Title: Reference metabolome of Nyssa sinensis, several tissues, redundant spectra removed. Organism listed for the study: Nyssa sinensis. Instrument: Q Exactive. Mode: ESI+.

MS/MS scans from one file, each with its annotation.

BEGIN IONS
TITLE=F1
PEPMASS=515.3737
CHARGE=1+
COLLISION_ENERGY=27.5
67.055 416 C5H7+
69.071 163 C5H9+
79.055 394 C6H7+
81.071 349 C6H9+
91.055 269 C7H7+
93.070 450 C7H9+
95.086 217 C7H11+
105.070 213 C8H9+
107.086 278 C8H11+
119.086 173 C9H11+
121.102 165 C9H13+
135.117 282 C10H15+
145.101 172 C11H13+
515.374 999 C32H51O5+ (precursor)
END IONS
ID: Ion formula C32H51O5+; adduct and structure open. (p = 0.99)

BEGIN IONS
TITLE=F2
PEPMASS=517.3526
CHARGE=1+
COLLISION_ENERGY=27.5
55.055 327 C4H7+
67.055 490 C5H7+
79.055 478 C6H7+
81.071 454 C6H9+
83.086 316 C6H11+
91.055 568 C7H7+
93.070 576 C7H9+
95.050 447 C6H7O+
105.070 441 C8H9+
133.101 307 C10H13+
145.101 365 C11H13+
147.117 351 C11H15+
275.201 999 C18H27O2+
293.212 533 C18H29O3+
END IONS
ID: Ion formula C31H49O6+; adduct and structure open. (p = 0.93)

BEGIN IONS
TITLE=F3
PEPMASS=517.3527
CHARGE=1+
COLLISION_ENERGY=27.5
67.055 519 C5H7+
79.055 655 C6H7+
81.071 817 C6H9+
91.055 607 C7H7+
93.070 673 C7H9+
95.086 305 C7H11+
105.070 541 C8H9+
107.086 263 C8H11+
109.065 316 C7H9O+
119.086 395 C9H11+
147.117 422 C11H15+
171.117 293 C13H15+
275.201 999 C18H27O2+
293.211 245 C18H29O3+
END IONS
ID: Ion formula C31H49O6+; adduct and structure open. (p = 0.93)

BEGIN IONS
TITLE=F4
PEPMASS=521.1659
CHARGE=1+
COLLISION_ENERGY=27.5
69.034 40 C4H5O+
81.034 54 C5H5O+
95.050 36
97.029 56 C5H5O2+
103.055 267 C8H7+
123.044 38
131.049 999 C9H7O+
137.060 62 C8H9O2+
149.060 88 C9H9O2+
151.039 119 C8H7O3+
163.039 39
203.144 35
275.091 46
293.101 42
END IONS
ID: Likely formula C25H28O12 ([M+H]+, ion C25H29O12+). (p = 0.98).
Candidates for C25H28O12 [M+H]+, with the chance of each: 6'-O-Cinnamoyl-8-epikingisidic acid, CC1OC(=O)CC2C(C(=O)O)=COC(OC3OC(COC(=O)C=Cc4ccccc4)C(O)C(O)C3O)C12 (44%) | C=CC1C(OC2OC(COC(=O)C=Cc3ccccc3)C(O)C(O)C2O)OC=C(C(=O)O)C1CC(=O)O (9%) | not listed (47%)

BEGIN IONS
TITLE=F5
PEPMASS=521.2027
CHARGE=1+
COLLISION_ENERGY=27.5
85.029 30
91.055 24
103.055 525 C8H7+
119.050 40 C8H7O+
131.049 999 C9H7O+
137.060 66 C8H9O2+
147.044 49 C9H7O2+
163.076 398 C10H11O2+
179.070 42 C10H11O3+
END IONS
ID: Ion formula C26H33O11+; adduct and structure open. (p = 1.00)

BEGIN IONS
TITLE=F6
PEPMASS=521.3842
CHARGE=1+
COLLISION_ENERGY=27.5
55.055 371 C4H7+
67.055 504 C5H7+
69.071 367 C5H9+
79.055 346 C6H7+
81.034 428 C5H5O+
81.071 585 C6H9+
83.086 373 C6H11+
85.029 249 C4H5O2+
91.055 237 C7H7+
93.070 324 C7H9+
95.086 354 C7H11+
193.123 475 C12H17O2+
211.133 533 C12H19O3+
521.384 999 C31H53O6+ (precursor)
END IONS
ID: Ion formula C31H53O6+; adduct and structure open. (p = 0.93)

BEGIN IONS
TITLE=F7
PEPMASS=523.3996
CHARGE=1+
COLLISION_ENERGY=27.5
57.071 525 C4H9+
67.055 277 C5H7+
71.086 348 C5H11+
81.034 999 C5H5O+
81.071 304 C6H9+
83.086 316 C6H11+
91.055 274 C7H7+
95.050 224 C6H7O+
95.086 356 C7H11+
193.122 617 C12H17O2+
267.160 800 C15H23O4+
313.274 608 C19H37O3+
505.389 434 C31H53O5+ (H2O lost)
523.399 290 C31H55O6+ (precursor)
END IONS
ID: Likely formula C31H54O6 ([M+H]+, ion C31H55O6+). (p = 0.82)

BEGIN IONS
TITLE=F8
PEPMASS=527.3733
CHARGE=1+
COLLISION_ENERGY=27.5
55.055 179 C4H7+
67.055 356 C5H7+
79.055 291 C6H7+
81.034 189 C5H5O+
81.071 287 C6H9+
91.055 282 C7H7+
93.070 270 C7H9+
95.086 211 C7H11+
105.070 236 C8H9+
119.086 184 C9H11+
131.086 205 C10H11+
145.101 151 C11H13+
435.325 152 C30H43O2+ (C3H8O3 lost)
527.373 999 C33H51O5+ (precursor)
END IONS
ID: Ion formula C33H51O5+; adduct and structure open. (p = 0.97)

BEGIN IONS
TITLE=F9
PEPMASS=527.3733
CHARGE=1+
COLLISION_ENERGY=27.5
55.055 161 C4H7+
67.055 328 C5H7+
79.055 279 C6H7+
81.071 271 C6H9+
91.055 269 C7H7+
93.071 267 C7H9+
95.086 192 C7H11+
105.070 233 C8H9+
119.086 173 C9H11+
131.086 199 C10H11+
145.101 167 C11H13+
157.101 161 C12H13+
435.326 173 C30H43O2+ (C3H8O3 lost)
527.373 999 C33H51O5+ (precursor)
END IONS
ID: Ion formula C33H51O5+; adduct and structure open. (p = 0.97)

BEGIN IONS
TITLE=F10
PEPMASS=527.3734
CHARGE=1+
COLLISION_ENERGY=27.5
55.055 174 C4H7+
67.055 300 C5H7+
79.055 235 C6H7+
81.071 288 C6H9+
91.055 245 C7H7+
93.070 217 C7H9+
95.086 182 C7H11+
105.070 233 C8H9+
119.086 164 C9H11+
131.086 242 C10H11+
143.086 158 C11H11+
145.101 191 C11H13+
435.326 166 C30H43O2+ (C3H8O3 lost)
527.374 999 C33H51O5+ (precursor)
END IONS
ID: Ion formula C33H51O5+; adduct and structure open. (p = 0.97)

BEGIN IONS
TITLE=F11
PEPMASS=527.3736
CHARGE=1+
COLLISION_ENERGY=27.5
67.055 287 C5H7+
79.055 218 C6H7+
81.071 255 C6H9+
91.055 196 C7H7+
93.071 222 C7H9+
95.086 170 C7H11+
105.070 227 C8H9+
119.086 149 C9H11+
131.086 219 C10H11+
143.086 163 C11H11+
145.101 175 C11H13+
157.102 149 C12H13+
435.326 171 C30H43O2+ (C3H8O3 lost)
527.373 999 C33H51O5+ (precursor)
END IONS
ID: Ion formula C33H51O5+; adduct and structure open. (p = 0.97)

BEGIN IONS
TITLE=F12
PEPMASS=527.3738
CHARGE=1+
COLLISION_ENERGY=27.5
67.055 302 C5H7+
79.055 215 C6H7+
81.071 297 C6H9+
91.055 267 C7H7+
93.070 197 C7H9+
95.086 195 C7H11+
105.070 215 C8H9+
119.086 159 C9H11+
131.086 206 C10H11+
143.086 180 C11H11+
145.101 195 C11H13+
157.101 186 C12H13+
435.326 183 C30H43O2+ (C3H8O3 lost)
527.372 999 C33H51O5+ (precursor)
END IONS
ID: Ion formula C33H51O5+; adduct and structure open. (p = 0.97)

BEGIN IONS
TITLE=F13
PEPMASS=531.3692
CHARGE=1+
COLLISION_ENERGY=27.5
55.055 449 C4H7+
67.055 926 C5H7+
79.055 721 C6H7+
81.071 786 C6H9+
91.055 615 C7H7+
93.071 762 C7H9+
95.086 447 C7H11+
105.070 616 C8H9+
107.086 476 C8H11+
119.086 641 C9H11+
131.086 474 C10H11+
145.101 550 C11H13+
513.358 999 C32H49O5+ (H2O lost)
531.369 493 C32H51O6+ (precursor)
END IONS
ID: Ion formula C32H51O6+; adduct and structure open. (p = 0.96)

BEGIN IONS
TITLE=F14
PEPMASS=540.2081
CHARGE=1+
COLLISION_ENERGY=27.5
55.019 26
57.034 57 C3H5O+
61.029 37
69.034 98 C4H5O+
73.029 185 C3H5O2+
85.029 191 C4H5O2+
91.055 999 C7H7+
97.029 159 C5H5O2+
107.050 41 C7H7O+
115.039 83 C5H7O3+
127.039 56 C6H7O3+
133.050 102 C5H9O4+
145.050 89 C6H9O4+
229.087 33
END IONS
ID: Likely formula C25H30O12 ([M+NH4]+, ion C25H34NO12+). (p = 0.98)

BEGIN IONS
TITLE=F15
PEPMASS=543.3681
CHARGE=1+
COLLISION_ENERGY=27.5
55.055 266 C4H7+
67.055 348 C5H7+
79.055 292 C6H7+
81.071 291 C6H9+
91.055 233 C7H7+
93.070 267 C7H9+
95.086 183 C7H11+
105.070 199 C8H9+
107.086 172 C8H11+
119.086 143 C9H11+
131.086 180 C10H11+
145.101 158 C11H13+
525.359 161 C33H49O5+ (H2O lost)
543.369 999 C33H51O6+ (precursor)
END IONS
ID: Ion formula C33H51O6+; adduct and structure open. (p = 0.98)

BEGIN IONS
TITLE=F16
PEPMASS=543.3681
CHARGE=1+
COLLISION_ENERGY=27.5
55.055 164 C4H7+
67.055 231 C5H7+
79.055 182 C6H7+
81.071 203 C6H9+
91.055 193 C7H7+
93.070 165 C7H9+
95.086 132 C7H11+
105.070 166 C8H9+
117.070 121 C9H9+
119.086 139 C9H11+
131.086 141 C10H11+
145.101 132 C11H13+
525.358 220 C33H49O5+ (H2O lost)
543.369 999 C33H51O6+ (precursor)
END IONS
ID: Ion formula C33H51O6+; adduct and structure open. (p = 0.98)

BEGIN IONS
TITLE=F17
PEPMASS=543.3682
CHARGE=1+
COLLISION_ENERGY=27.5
55.055 205 C4H7+
67.055 267 C5H7+
69.071 123 C5H9+
79.055 204 C6H7+
81.071 231 C6H9+
91.055 176 C7H7+
93.070 183 C7H9+
95.086 139 C7H11+
105.070 144 C8H9+
117.070 123 C9H9+
131.086 173 C10H11+
145.101 137 C11H13+
525.357 190 C33H49O5+ (H2O lost)
543.368 999 C33H51O6+ (precursor)
END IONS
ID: Ion formula C33H51O6+; adduct and structure open. (p = 0.98)

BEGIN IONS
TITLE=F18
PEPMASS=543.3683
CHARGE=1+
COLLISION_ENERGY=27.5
55.055 167 C4H7+
67.055 260 C5H7+
79.055 189 C6H7+
81.071 206 C6H9+
91.055 189 C7H7+
93.070 129 C7H9+
95.086 142 C7H11+
105.070 192 C8H9+
117.070 119 C9H9+
119.086 116 C9H11+
131.086 167 C10H11+
145.101 135 C11H13+
525.358 175 C33H49O5+ (H2O lost)
543.368 999 C33H51O6+ (precursor)
END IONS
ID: Ion formula C33H51O6+; adduct and structure open. (p = 0.98)

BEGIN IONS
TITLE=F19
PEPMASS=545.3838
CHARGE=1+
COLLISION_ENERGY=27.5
55.055 311 C4H7+
67.055 649 C5H7+
79.055 629 C6H7+
81.034 449 C5H5O+
81.071 662 C6H9+
91.055 512 C7H7+
93.071 574 C7H9+
95.086 400 C7H11+
105.070 364 C8H9+
107.086 272 C8H11+
121.102 297 C9H13+
193.122 488 C12H17O2+
211.133 493 C12H19O3+
545.384 999 C33H53O6+ (precursor)
END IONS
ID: Ion formula C33H53O6+; adduct and structure open. (p = 0.94)

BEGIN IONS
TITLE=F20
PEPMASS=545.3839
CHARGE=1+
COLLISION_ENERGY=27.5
55.055 320 C4H7+
67.055 632 C5H7+
79.055 655 C6H7+
81.034 528 C5H5O+
81.071 641 C6H9+
91.055 517 C7H7+
93.070 575 C7H9+
95.086 393 C7H11+
105.070 352 C8H9+
107.086 314 C8H11+
119.086 302 C9H11+
193.122 428 C12H17O2+
211.133 443 C12H19O3+
545.384 999 C33H53O6+ (precursor)
END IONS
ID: Ion formula C33H53O6+; adduct and structure open. (p = 0.94)

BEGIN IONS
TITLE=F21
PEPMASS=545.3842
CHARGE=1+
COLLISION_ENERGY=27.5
55.055 329 C4H7+
67.055 724 C5H7+
79.055 683 C6H7+
81.034 479 C5H5O+
81.071 688 C6H9+
91.055 503 C7H7+
93.071 619 C7H9+
95.086 375 C7H11+
105.070 389 C8H9+
107.086 311 C8H11+
119.086 321 C9H11+
193.123 487 C12H17O2+
211.133 522 C12H19O3+
545.384 999 C33H53O6+ (precursor)
END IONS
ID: Ion formula C33H53O6+; adduct and structure open. (p = 0.94)

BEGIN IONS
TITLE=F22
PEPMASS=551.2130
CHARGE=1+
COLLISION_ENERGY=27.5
85.029 226 C4H5O2+
103.055 234 C8H7+
105.070 752 C8H9+
115.055 176 C9H7+
131.049 175 C9H7O+
133.065 535 C9H9O+
137.060 544 C8H9O2+
161.060 999 C10H9O2+
167.070 223 C9H11O3+
181.050 551 C9H9O4+
191.071 543 C11H11O3+
193.086 362 C11H13O3+
371.150 242 C21H23O6+
389.159 368 C21H25O7+
END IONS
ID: Ion formula C27H35O12+; adduct and structure open. (p = 1.00)

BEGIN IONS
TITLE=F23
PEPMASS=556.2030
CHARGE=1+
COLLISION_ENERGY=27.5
57.034 28
65.039 20
69.034 43 C4H5O+
73.029 118 C3H5O2+
85.029 84 C4H5O2+
91.055 999 C7H7+
97.029 93 C5H5O2+
115.039 34
127.039 27
133.050 34
145.050 27
245.081 41 C14H13O4+
END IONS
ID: Likely formula C25H30O13 ([M+NH4]+, ion C25H34NO13+). (p = 1.00).
Candidates for C25H30O13 [M+NH4]+, with the chance of each: O=C(OCc1ccccc1)c1cc(O)ccc1OC1OC(COC2OCC(O)C(O)C2O)C(O)C(O)C1O (in silico) (8%) | O=C(OCc1ccccc1)c1c(O)cccc1OC1OC(COC2OCC(O)C(O)C2O)C(O)C(O)C1O (in silico) (5%) | O=C(OCc1ccccc1)c1ccc(OC2OC(COC3OCC(O)C(O)C3O)C(O)C(O)C2O)cc1O (4%) | not listed (83%)

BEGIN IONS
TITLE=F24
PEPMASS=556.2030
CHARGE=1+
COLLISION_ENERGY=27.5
57.034 28
65.039 20
69.034 43 C4H5O+
73.029 118 C3H5O2+
85.029 84 C4H5O2+
91.055 999 C7H7+
97.029 93 C5H5O2+
115.039 34
127.039 27
133.050 34
145.050 27
245.081 41 C14H13O4+
END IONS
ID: Likely formula C25H30O13 ([M+NH4]+, ion C25H34NO13+). (p = 1.00).
Candidates for C25H30O13 [M+NH4]+, with the chance of each: O=C(OCc1ccccc1)c1cc(O)ccc1OC1OC(COC2OCC(O)C(O)C2O)C(O)C(O)C1O (in silico) (8%) | O=C(OCc1ccccc1)c1c(O)cccc1OC1OC(COC2OCC(O)C(O)C2O)C(O)C(O)C1O (in silico) (5%) | O=C(OCc1ccccc1)c1ccc(OC2OC(COC3OCC(O)C(O)C3O)C(O)C(O)C2O)cc1O (4%) | not listed (83%)

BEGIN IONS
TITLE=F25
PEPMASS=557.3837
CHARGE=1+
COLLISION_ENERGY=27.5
67.055 399 C5H7+
79.055 385 C6H7+
81.071 429 C6H9+
91.055 368 C7H7+
93.070 390 C7H9+
95.086 278 C7H11+
105.070 325 C8H9+
119.086 273 C9H11+
131.086 295 C10H11+
145.101 291 C11H13+
447.325 271 C31H43O2+
465.337 269 C31H45O3+ (C3H8O3 lost)
539.373 999 C34H51O5+ (H2O lost)
557.383 566 C34H53O6+ (precursor)
END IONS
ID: Ion formula C34H53O6+; adduct and structure open. (p = 1.00)

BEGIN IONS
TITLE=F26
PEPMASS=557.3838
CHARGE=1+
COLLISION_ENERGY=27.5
67.055 375 C5H7+
79.055 420 C6H7+
81.071 495 C6H9+
91.055 429 C7H7+
93.070 437 C7H9+
95.086 316 C7H11+
105.070 407 C8H9+
119.086 339 C9H11+
131.086 330 C10H11+
143.086 292 C11H11+
145.101 299 C11H13+
465.337 295 C31H45O3+ (C3H8O3 lost)
539.374 999 C34H51O5+ (H2O lost)
557.386 470 C34H53O6+ (precursor)
END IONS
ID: Ion formula C34H53O6+; adduct and structure open. (p = 1.00)

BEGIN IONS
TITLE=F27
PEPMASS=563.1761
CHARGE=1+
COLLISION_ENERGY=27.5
103.055 58 C8H7+
131.049 206 C9H7O+
132.057 252 C9H8O+•
160.052 145 C10H8O2+•
167.071 79 C9H11O3+
177.055 148 C10H9O3+
179.070 53 C10H11O3+
180.078 71
187.039 48 C11H7O3+
191.070 250 C11H11O3+
192.078 999 C11H12O3+•
207.065 46 C11H11O4+
353.102 202 C20H17O6+
371.113 200 C20H19O7+
END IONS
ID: Likely formula C27H30O13 ([M+H]+, ion C27H31O13+). (p = 0.85)

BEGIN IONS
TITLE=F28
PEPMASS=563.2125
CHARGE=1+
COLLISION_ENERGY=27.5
85.029 25
94.042 28
122.037 71
137.060 999 C8H9O2+
143.049 35
151.039 29
181.086 74 C10H13O3+
188.083 35
195.066 118 C10H11O4+
219.101 29
249.113 27
371.149 177 C21H23O6+
401.162 85 C22H25O7+
563.213 373 C28H35O12+ (precursor)
END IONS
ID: Ion formula C28H35O12+; adduct and structure open. Class: Lignan glycosides. (p = 0.99)

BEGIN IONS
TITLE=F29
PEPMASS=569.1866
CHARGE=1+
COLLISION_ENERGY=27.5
79.055 107 C6H7+
95.050 645 C6H7O+
97.029 101 C5H5O2+
107.050 700 C7H7O+
109.029 318 C6H5O2+
121.065 84 C8H9O+
123.044 151 C7H7O2+
125.024 331 C6H5O3+
149.060 194 C9H9O2+
151.039 999 C8H7O3+
153.055 147 C8H9O3+
177.055 267 C10H9O3+
195.065 675 C10H11O4+
213.076 265 C10H13O5+
END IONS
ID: Ion formula C26H33O14+; adduct and structure open. (p = 0.99)

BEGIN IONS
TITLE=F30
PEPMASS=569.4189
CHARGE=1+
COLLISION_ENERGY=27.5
67.055 366 C5H7+
79.055 525 C6H7+
81.071 999 C6H9+
91.055 235 C7H7+
93.071 409 C7H9+
105.070 239 C8H9+
107.086 481 C8H11+
109.065 420 C7H9O+
119.086 207 C9H11+
121.102 400 C9H13+
131.086 431 C10H11+
149.096 497 C10H13O+
167.107 249 C10H15O2+
291.195 316 C18H27O3+
END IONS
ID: Ion formula C36H57O5+; adduct and structure open. (p = 0.94)

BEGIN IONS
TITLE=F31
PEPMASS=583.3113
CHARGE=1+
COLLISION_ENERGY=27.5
55.055 270 C4H7+
67.055 999 C5H7+
69.034 204 C4H5O+
79.055 275 C6H7+
81.034 819 C5H5O+
81.071 364 C6H9+
91.055 342 C7H7+
93.070 206 C7H9+
109.102 618 C8H13+
193.123 293 C12H17O2+
211.133 377 C12H19O3+
229.143 211 C12H21O4+
439.269 209 C24H39O7+
583.311 706 C30H47O11+ (precursor)
END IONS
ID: Ion formula C30H47O11+; adduct and structure open. (p = 0.99)

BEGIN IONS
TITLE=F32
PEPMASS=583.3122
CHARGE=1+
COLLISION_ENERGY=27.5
55.055 291 C4H7+
67.055 999 C5H7+
79.055 217 C6H7+
81.034 917 C5H5O+
81.071 367 C6H9+
91.055 293 C7H7+
93.071 207 C7H9+
95.050 217 C6H7O+
109.102 564 C8H13+
119.086 202 C9H11+
137.060 195 C8H9O2+
193.122 343 C12H17O2+
211.133 460 C12H19O3+
583.311 935 C30H47O11+ (precursor)
END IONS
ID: Ion formula C30H47O11+; adduct and structure open. (p = 0.99)

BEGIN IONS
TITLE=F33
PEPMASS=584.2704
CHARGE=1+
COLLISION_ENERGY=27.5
123.044 39
167.070 999 C9H11O3+
193.086 36
195.102 24
211.097 111 C11H15O4+
END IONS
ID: Likely formula C28H38O12 ([M+NH4]+, ion C28H42NO12+). (p = 0.95)
